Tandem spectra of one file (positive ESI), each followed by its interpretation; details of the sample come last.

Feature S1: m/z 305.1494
moz=83.0498; relInt=0.01; label=C5H7O+ | moz=93.0704; relInt=0.01 | moz=97.0653; relInt=0.01; label=C6H9O+ | moz=99.0446; relInt=0.01; label=C5H7O2+
moz=101.0602; relInt=0.01 | moz=110.0602; relInt=0.01; label=C6H8NO+ | moz=111.0448; relInt=0.01 | moz=133.1015; relInt=0.01; label=C10H13+
moz=138.0550; relInt=0.01; label=C7H8NO2+ | moz=149.0599; relInt=0.01 | moz=157.1011; relInt=0.01 | moz=159.0805; relInt=0.01
moz=169.0497; relInt=0.01 | moz=171.1169; relInt=0.01; label=C13H15+ | moz=199.1116; relInt=0.01; label=C14H15O+ | moz=200.1070; relInt=0.01; label=C13H14NO+
moz=202.0862; relInt=0.01; label=C12H12NO2+ | moz=216.1018; relInt=0.01; label=C13H14NO2+ (C3H7NO2 lost) | moz=217.0990; relInt=0.01 | moz=231.1130; relInt=0.01; label=C13H15N2O2+ (C3H6O2 lost)
moz=243.1126; relInt=0.02 | moz=244.0980; relInt=0.01; label=C14H14NO3+ (C2H7NO lost) | moz=259.1057; relInt=0.03 | moz=259.1442; relInt=0.30; label=C15H19N2O2+ (CH2O2 lost)
moz=260.0930; relInt=0.01 | moz=260.1292; relInt=0.01; label=C15H18NO3+ (CH3NO lost) | moz=261.1230; relInt=0.03 | moz=261.1604; relInt=0.02; label=C15H21N2O2+ (CO2 lost)
moz=270.1046; relInt=0.02 | moz=273.1232; relInt=0.03 | moz=277.1177; relInt=0.02 | moz=287.0685; relInt=0.01
moz=287.1027; relInt=0.09 | moz=287.1386; relInt=0.07 | moz=288.1169; relInt=0.01 | moz=305.1523; relInt=1.00; label=precursor
Assignment: Ion formula C16H21N2O4+; adduct and structure open. Eluted at 156 s.
Possible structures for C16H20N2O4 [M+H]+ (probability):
- 0.06 O=C1CC2OCC=C3CN4CCC5(C(=O)O)C(N1)C2C3CC45
- 0.05 CCC1=C(C=C2NC(=O)C(CCC(=O)O)=C2C)NC(=O)C1C
- 0.04 CCC1C(=O)NC(C=C2NC(=O)C(CCC(=O)O)=C2C)=C1C
- 0.85 something else

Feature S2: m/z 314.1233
moz=87.0444; relInt=0.18; label=C4H7O2+ | moz=89.0603; relInt=0.36; label=C4H9O2+ | moz=100.0763; relInt=0.25; label=C5H10NO+ | moz=103.0394; relInt=0.49; label=C4H7O3+
moz=124.0757; relInt=0.24; label=C7H10NO+ | moz=133.0860; relInt=0.19; label=C6H13O3+ | moz=159.0805; relInt=0.18; label=C11H11O+ | moz=161.0967; relInt=0.19; label=C11H13O+
moz=163.0754; relInt=0.19; label=C10H11O2+ | moz=177.0906; relInt=0.19; label=C11H13O2+ | moz=189.0906; relInt=0.25 | moz=191.0704; relInt=0.20; label=C11H11O3+
moz=205.0860; relInt=0.26; label=C12H13O3+ | moz=206.1167; relInt=0.19 | moz=207.1013; relInt=0.18; label=C12H15O3+ | moz=208.0957; relInt=0.23
moz=215.1070; relInt=0.16 | moz=222.1121; relInt=0.24 | moz=232.0965; relInt=0.21 | moz=233.0811; relInt=0.38; label=C13H13O4+ (CH7NO3 lost)
moz=233.1177; relInt=0.20 | moz=236.0918; relInt=0.26; label=C12H14NO4+ (C2H6O3 lost) | moz=250.1078; relInt=0.53; label=C13H16NO4+ (CH2O2 + H2O lost) | moz=251.0901; relInt=0.48
moz=254.1011; relInt=0.20 | moz=261.0770; relInt=0.23; label=C14H13O5+ (2 H2O + NH3 lost) | moz=261.1118; relInt=0.35 | moz=268.1186; relInt=0.41; label=C13H18NO5+ (CH2O2 lost)
moz=278.1029; relInt=0.49; label=C14H16NO5+ (2 H2O lost) | moz=279.0869; relInt=0.64; label=C14H15O6+ (H2O + NH3 lost) | moz=279.1238; relInt=0.38 | moz=296.1133; relInt=1.00; label=C14H18NO6+ (H2O lost)
moz=296.1497; relInt=0.28 | moz=297.0982; relInt=0.66; label=C14H17O7+ (NH3 lost) | moz=297.1393; relInt=0.36 | moz=314.1234; relInt=0.54; label=precursor
Assignment: Likely formula C14H19NO7 ([M+H]+, ion C14H20NO7+). Eluted at 163 s.

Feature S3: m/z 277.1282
moz=79.0549; relInt=0.03 | moz=81.0705; relInt=0.03 | moz=83.0497; relInt=0.02 | moz=87.0446; relInt=0.04; label=C4H7O2+
moz=91.0547; relInt=0.04; label=C7H7+ | moz=93.0704; relInt=0.08; label=C7H9+ | moz=95.0496; relInt=0.04 | moz=103.0544; relInt=0.02
moz=109.0652; relInt=0.13; label=C7H9O+ | moz=111.0807; relInt=0.05; label=C7H11O+ | moz=117.0703; relInt=0.03 | moz=119.0495; relInt=0.06; label=C8H7O+
moz=121.0650; relInt=0.12; label=C8H9O+ | moz=123.0442; relInt=0.03 | moz=131.0492; relInt=0.03 | moz=135.0806; relInt=0.03
moz=137.0598; relInt=0.19; label=C8H9O2+ | moz=139.0754; relInt=0.11; label=C8H11O2+ | moz=145.0650; relInt=0.03 | moz=149.0599; relInt=0.08; label=C9H9O2+
moz=151.0753; relInt=0.03 | moz=163.0755; relInt=0.06; label=C10H11O2+ | moz=165.0547; relInt=1.00; label=C9H9O3+ | moz=167.0704; relInt=0.31; label=C9H11O3+
moz=181.0859; relInt=0.04 | moz=183.0652; relInt=0.04; label=C9H11O4+ (C3H10O3 lost) | moz=191.0700; relInt=0.08; label=C11H11O3+ (CH10O4 lost) | moz=209.0809; relInt=0.53; label=C11H13O4+ (CH8O3 lost)
moz=217.1000; relInt=0.03 | moz=227.0921; relInt=0.03 | moz=231.1125; relInt=0.05 | moz=232.0960; relInt=0.03
moz=241.1079; relInt=0.03 | moz=245.1284; relInt=0.04 | moz=259.1078; relInt=0.11 | moz=259.1440; relInt=0.12
Assignment: Likely formula C12H20O7 ([M+H]+, ion C12H21O7+). Eluted at 177 s.

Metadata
Source given for the study: environmental samples
Mass spectrometer: Q Exactive
Preparation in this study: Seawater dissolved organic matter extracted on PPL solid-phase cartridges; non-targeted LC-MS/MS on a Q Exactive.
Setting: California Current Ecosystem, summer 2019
Extract: PPL solid-phase extraction
Material: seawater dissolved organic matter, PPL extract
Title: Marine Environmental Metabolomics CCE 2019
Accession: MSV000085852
